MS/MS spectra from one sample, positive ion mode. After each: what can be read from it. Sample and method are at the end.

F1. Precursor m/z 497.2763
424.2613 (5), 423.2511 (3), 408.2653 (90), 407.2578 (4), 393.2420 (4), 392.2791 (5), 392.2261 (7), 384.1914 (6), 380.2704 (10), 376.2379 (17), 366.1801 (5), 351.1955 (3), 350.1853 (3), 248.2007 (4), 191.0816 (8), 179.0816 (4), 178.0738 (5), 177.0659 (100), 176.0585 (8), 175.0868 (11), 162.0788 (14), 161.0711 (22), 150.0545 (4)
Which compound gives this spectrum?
Unknown. It comes off at 66.9 min.

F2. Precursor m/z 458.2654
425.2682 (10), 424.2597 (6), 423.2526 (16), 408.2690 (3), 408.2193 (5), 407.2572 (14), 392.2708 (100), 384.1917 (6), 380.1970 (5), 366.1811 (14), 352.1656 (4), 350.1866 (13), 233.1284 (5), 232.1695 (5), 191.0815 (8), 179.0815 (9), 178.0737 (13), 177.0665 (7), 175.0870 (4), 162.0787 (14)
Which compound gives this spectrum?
No annotation. It comes off at 66.9 min.

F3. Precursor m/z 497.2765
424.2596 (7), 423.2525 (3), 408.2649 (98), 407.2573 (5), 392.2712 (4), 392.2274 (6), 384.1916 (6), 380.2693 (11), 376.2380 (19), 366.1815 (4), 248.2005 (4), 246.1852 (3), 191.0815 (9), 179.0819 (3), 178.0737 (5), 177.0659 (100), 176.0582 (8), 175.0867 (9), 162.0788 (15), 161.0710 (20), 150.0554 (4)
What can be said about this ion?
Not annotated. It comes off at 66.9 min.

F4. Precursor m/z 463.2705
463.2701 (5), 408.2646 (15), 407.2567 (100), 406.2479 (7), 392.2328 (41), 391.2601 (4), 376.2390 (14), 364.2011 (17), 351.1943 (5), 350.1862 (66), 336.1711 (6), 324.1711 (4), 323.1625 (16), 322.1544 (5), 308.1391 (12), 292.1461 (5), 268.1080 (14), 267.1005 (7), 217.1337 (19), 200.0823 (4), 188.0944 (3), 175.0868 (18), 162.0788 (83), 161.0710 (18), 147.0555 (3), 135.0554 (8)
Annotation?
No confident match or formula. It comes off at 67.0 min.

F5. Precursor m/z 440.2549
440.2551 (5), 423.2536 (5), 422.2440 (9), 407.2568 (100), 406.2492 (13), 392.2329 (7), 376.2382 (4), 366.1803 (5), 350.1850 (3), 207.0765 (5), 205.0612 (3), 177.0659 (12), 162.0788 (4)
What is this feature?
No annotation. It comes off at 67.1 min.

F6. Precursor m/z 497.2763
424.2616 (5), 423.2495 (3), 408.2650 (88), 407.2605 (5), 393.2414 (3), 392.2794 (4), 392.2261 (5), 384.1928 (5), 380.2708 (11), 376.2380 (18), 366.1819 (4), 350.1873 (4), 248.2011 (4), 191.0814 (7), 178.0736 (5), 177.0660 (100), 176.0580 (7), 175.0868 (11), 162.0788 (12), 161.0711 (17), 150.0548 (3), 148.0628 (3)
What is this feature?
No annotation. It comes off at 67.1 min.

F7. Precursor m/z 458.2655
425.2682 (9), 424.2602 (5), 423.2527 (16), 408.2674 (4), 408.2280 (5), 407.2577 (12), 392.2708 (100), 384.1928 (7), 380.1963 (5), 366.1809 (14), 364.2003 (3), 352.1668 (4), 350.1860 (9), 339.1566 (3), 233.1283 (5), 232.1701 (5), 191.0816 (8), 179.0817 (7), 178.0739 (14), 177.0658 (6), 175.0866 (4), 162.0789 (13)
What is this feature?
Unknown. It comes off at 67.2 min.

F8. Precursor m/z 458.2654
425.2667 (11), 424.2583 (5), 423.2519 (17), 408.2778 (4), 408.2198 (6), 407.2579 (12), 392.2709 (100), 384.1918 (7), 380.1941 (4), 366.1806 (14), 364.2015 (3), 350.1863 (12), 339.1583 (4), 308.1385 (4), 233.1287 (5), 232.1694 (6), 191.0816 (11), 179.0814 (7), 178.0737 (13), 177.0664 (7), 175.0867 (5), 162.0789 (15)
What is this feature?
No annotation. It comes off at 67.2 min.

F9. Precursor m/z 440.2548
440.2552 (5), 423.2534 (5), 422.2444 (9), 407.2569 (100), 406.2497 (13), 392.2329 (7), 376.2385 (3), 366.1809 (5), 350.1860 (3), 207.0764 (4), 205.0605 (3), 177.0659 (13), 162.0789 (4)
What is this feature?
Not annotated. It comes off at 67.2 min.

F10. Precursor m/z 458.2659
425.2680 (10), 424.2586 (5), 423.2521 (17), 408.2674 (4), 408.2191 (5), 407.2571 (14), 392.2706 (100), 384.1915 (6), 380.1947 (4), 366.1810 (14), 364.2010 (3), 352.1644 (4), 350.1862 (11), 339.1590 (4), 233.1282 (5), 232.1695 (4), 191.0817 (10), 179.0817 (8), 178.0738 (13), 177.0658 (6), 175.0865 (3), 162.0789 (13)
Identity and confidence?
No annotation. It comes off at 67.2 min.

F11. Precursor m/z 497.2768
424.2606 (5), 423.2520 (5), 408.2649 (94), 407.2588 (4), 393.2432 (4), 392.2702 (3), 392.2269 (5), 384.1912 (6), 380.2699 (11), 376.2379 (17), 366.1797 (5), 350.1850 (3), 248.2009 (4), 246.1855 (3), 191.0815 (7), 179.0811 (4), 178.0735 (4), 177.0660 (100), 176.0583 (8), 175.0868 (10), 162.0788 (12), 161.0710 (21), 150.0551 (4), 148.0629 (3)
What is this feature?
No annotation. It comes off at 67.2 min.

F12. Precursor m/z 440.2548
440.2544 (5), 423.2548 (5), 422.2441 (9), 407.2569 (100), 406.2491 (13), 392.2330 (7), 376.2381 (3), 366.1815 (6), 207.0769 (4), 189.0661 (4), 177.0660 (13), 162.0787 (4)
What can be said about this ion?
No annotation. It comes off at 67.2 min.

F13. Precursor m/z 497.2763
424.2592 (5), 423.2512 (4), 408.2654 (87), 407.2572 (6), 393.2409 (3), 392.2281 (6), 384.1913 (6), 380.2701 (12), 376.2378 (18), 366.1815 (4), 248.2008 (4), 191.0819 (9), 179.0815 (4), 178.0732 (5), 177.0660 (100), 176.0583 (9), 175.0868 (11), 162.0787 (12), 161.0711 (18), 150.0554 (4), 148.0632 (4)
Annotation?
No annotation. It comes off at 67.3 min.

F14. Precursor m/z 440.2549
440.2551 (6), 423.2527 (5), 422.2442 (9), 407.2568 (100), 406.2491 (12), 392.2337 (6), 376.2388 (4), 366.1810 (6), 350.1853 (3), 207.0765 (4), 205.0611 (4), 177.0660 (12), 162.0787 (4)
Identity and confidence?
No confident match or formula. It comes off at 67.3 min.

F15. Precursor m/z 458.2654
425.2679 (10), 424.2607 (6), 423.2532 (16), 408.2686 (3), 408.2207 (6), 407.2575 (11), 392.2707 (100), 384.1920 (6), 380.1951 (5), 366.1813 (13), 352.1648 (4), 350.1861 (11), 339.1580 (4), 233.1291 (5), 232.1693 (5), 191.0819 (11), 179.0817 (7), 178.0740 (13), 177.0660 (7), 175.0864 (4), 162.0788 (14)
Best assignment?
Unassigned. It comes off at 67.3 min.

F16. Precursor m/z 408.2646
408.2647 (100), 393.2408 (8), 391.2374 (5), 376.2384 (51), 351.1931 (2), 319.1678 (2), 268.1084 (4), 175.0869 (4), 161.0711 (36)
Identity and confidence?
Unknown. It comes off at 67.3 min.

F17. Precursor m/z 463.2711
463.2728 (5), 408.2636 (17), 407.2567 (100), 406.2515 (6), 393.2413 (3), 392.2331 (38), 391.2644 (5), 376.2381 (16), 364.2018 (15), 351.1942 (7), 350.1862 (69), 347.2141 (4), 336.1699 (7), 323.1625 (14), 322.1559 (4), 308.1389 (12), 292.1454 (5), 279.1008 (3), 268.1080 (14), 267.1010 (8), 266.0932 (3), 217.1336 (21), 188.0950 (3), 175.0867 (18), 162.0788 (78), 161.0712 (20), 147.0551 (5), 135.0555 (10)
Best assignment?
No annotation. It comes off at 67.4 min.

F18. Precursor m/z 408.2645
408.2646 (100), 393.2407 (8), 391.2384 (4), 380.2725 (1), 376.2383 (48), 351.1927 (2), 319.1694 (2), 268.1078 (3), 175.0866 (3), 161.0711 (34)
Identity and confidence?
Unassigned. It comes off at 67.4 min.

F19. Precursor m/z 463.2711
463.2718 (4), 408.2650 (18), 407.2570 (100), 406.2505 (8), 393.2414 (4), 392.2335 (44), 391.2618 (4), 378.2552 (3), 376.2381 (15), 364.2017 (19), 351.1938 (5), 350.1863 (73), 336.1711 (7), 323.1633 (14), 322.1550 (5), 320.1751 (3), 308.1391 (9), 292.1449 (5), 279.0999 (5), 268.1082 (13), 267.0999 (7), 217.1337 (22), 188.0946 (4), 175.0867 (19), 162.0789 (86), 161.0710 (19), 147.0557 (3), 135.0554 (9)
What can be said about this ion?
No confident match or formula. It comes off at 67.5 min.

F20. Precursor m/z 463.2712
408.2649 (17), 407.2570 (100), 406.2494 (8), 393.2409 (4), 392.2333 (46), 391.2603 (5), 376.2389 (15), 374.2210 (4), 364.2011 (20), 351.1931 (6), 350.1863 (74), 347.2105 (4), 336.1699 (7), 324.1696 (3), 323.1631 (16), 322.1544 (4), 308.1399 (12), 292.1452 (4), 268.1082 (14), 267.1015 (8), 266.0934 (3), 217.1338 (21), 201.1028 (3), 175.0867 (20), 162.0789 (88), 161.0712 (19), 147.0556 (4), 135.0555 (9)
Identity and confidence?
No annotation. It comes off at 67.7 min.

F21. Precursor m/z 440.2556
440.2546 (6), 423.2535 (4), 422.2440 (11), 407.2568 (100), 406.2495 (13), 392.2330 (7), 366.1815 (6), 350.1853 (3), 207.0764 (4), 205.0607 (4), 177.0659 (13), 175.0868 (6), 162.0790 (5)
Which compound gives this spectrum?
Unassigned. It comes off at 67.8 min.

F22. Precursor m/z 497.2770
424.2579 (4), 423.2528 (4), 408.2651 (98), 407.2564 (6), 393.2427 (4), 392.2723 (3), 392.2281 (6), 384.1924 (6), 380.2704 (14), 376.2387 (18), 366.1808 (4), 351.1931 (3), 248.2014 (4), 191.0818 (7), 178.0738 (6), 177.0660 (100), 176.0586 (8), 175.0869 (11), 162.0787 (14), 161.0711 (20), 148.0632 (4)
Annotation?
Not annotated. It comes off at 67.8 min.

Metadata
Organism or sample type: Streptomyces coelicolor
Instrument: Diones UltiMate 3000
Preparation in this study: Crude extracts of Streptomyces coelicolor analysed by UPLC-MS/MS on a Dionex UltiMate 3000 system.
Study: Streptomyces data August 2019
Keywords: Streptomyces
